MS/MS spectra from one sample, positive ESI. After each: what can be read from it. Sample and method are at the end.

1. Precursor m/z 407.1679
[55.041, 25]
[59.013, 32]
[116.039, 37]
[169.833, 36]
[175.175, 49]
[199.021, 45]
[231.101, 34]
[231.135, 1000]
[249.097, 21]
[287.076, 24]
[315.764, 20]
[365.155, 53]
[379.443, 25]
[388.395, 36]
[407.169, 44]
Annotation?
Fragment formulas: 231.135 C13H20NaO2+, 199.021 C6H8NaO6+. Likely formula C19H28O8 ([M+Na]+, ion C19H28NaO8+). Energy setting: 30.

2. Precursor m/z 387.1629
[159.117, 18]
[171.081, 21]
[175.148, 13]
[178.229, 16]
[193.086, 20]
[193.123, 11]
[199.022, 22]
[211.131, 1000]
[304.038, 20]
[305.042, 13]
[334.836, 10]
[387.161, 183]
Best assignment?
Likely formula C16H28O9 ([M+Na]+, ion C16H28NaO9+). Energy setting: 20.

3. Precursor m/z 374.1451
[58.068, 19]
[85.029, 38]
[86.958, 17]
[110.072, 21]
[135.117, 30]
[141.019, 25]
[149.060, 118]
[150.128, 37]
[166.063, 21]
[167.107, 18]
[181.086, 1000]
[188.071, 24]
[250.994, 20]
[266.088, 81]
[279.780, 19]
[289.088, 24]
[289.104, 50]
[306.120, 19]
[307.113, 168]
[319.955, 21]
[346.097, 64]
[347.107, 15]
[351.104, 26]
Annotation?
Main product ions: 266.088 C9H16NO8+, 181.086 C10H13O3+, 149.060 C9H9O2+. Likely formula C16H20O9 ([M+NH4]+, ion C16H24NO9+). Energy setting: 25.
Ranked candidates for C16H20O9 [M+NH4]+: CC=Cc1cc(OC)c(OC2OC(C(=O)O)C(O)C(O)C2O)cc1O (in silico): 10% | something else: 90%

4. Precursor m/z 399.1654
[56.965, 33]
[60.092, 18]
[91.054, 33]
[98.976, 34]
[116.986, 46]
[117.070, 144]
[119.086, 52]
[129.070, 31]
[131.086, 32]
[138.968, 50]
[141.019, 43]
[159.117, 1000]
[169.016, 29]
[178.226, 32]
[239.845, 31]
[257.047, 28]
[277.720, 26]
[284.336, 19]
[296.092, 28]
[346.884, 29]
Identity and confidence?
Assigned ions: 159.117 C12H15+, 141.019 C6H5O4+, 119.086 C9H11+, 117.070 C9H9+. Likely formula C19H26O9 ([M+H]+, ion C19H27O9+). Energy setting: 50.

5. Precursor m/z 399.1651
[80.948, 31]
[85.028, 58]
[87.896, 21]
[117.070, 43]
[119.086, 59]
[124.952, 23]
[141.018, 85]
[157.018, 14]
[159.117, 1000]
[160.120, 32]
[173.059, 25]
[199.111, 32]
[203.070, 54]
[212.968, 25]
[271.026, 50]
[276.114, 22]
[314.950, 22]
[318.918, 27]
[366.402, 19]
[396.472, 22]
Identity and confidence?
Fragment formulas: 159.117 C12H15+, 141.018 C6H5O4+, 119.086 C9H11+. Likely formula C19H26O9 ([M+H]+, ion C19H27O9+). Energy setting: 40.

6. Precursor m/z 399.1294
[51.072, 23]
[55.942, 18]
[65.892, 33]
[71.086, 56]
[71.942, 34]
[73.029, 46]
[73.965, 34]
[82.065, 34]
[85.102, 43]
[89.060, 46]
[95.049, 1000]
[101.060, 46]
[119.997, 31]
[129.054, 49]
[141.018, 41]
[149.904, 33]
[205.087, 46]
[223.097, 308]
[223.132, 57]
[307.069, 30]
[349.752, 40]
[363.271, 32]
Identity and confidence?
Fragments: 223.097 C12H15O4+, 95.049 C6H7O+, 71.086 C5H11+. The ion is C18H23O10+. Energy setting: 25.

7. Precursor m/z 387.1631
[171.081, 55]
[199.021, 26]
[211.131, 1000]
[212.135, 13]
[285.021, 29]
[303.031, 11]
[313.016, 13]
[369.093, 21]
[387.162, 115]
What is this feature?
Fragments: 211.131 C10H20NaO3+, 171.081 C12H11O+. Likely formula C16H28O9 ([M+Na]+, ion C16H28NaO9+). Energy setting: 20.

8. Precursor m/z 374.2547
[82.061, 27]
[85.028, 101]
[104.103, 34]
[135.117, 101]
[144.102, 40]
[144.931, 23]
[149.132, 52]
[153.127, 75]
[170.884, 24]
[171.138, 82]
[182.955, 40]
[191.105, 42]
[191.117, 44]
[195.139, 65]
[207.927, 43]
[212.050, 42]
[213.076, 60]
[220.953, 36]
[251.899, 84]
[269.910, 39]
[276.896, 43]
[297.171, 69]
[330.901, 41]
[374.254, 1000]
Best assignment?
Peaks explained: 135.117 C10H15+, 85.028 C4H5O2+. acylcarnitine; CAR 12:1;O2; C19H35NO6; [M+H]+. Only the carbons, unsaturation and extra oxygens of the chain are known. Energy setting: 25.

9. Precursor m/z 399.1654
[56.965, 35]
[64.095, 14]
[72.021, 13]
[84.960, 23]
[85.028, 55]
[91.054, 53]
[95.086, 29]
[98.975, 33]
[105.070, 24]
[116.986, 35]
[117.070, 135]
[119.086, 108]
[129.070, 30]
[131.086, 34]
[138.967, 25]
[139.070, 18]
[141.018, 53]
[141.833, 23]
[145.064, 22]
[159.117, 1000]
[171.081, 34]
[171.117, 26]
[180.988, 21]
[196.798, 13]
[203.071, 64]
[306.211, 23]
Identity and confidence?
Fragments: 203.071 C12H11O3+, 159.117 C12H15+, 119.086 C9H11+, 117.070 C9H9+. Likely formula C19H26O9 ([M+H]+, ion C19H27O9+). Energy setting: 50.

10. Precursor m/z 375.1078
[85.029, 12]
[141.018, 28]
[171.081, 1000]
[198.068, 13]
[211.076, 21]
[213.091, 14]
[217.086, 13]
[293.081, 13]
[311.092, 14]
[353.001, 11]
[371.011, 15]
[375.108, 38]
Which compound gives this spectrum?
Tentative composition C19H19O8+. Energy setting: 20.

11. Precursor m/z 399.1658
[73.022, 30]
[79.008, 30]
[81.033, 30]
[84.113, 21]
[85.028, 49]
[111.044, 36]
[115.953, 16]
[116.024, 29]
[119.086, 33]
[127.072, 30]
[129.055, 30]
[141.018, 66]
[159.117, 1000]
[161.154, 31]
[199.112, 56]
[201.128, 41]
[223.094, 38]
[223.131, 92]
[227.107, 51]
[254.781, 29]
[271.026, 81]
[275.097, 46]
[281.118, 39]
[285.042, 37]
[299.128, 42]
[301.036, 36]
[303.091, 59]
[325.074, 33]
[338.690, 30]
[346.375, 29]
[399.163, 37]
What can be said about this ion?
Peaks explained: 199.112 C14H15O+, 159.117 C12H15+, 141.018 C6H5O4+. Likely formula C19H26O9 ([M+H]+, ion C19H27O9+). Energy setting: 30.

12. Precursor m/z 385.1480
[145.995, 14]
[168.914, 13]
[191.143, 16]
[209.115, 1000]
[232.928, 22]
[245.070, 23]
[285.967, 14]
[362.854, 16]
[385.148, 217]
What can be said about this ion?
Likely formula C16H26O9 ([M+Na]+, ion C16H26NaO9+). Energy setting: 20.

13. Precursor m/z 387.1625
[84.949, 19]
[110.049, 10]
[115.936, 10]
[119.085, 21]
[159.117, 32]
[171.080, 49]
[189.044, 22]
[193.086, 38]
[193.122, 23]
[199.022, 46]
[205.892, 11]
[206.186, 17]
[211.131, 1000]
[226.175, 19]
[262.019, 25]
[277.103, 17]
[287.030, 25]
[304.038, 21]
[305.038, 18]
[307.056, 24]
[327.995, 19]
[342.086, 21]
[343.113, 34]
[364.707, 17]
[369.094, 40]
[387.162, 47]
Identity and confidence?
Likely formula C16H28O9 ([M+Na]+, ion C16H28NaO9+). Energy setting: 30.

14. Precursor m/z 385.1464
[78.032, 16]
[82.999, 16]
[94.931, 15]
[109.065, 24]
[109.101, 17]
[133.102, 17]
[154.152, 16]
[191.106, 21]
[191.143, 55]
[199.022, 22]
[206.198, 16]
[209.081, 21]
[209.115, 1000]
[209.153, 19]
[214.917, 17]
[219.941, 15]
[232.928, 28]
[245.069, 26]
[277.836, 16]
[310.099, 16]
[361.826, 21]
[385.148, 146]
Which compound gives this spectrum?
Fragments: 209.115 C10H18NaO3+, 191.143 C13H19O+. Likely formula C16H26O9 ([M+Na]+, ion C16H26NaO9+). Energy setting: 20.

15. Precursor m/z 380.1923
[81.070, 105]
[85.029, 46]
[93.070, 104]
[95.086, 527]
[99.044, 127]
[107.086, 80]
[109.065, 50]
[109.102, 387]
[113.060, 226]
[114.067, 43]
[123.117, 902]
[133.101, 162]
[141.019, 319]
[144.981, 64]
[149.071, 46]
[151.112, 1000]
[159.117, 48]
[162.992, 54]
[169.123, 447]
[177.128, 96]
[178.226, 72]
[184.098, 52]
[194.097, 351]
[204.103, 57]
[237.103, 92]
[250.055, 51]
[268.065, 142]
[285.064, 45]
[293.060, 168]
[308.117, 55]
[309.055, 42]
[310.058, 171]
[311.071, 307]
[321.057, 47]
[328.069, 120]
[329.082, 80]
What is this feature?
The ion is C16H30NO9+. Energy setting: 30.

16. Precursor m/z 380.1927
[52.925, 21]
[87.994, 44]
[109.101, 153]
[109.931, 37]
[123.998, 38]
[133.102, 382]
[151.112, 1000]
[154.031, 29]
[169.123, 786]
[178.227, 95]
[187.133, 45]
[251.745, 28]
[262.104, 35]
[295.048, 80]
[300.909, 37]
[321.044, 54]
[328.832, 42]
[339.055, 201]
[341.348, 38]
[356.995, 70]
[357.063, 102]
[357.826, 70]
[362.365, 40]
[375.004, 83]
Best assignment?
Likely formula C16H26O9 ([M+NH4]+, ion C16H30NO9+). Energy setting: 20.

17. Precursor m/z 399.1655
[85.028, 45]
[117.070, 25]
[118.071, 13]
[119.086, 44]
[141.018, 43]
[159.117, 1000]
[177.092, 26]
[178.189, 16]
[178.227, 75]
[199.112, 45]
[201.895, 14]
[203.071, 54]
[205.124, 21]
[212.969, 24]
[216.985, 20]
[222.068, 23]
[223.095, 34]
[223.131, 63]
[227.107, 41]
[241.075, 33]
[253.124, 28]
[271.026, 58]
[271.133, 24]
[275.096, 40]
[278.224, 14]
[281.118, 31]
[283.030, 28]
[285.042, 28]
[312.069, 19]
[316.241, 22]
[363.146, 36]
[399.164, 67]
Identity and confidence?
Main product ions: 203.071 C12H11O3+, 159.117 C12H15+. Likely formula C19H26O9 ([M+H]+, ion C19H27O9+). Energy setting: 30.

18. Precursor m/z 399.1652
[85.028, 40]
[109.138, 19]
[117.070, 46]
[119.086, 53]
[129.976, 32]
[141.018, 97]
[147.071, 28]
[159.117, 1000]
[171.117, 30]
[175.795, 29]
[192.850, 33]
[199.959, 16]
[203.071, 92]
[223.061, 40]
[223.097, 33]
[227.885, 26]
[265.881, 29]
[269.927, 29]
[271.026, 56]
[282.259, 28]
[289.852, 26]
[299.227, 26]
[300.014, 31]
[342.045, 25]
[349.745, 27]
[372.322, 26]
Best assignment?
Likely formula C19H26O9 ([M+H]+, ion C19H27O9+). Energy setting: 40.

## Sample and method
Study organism: Homo sapiens
Dataset: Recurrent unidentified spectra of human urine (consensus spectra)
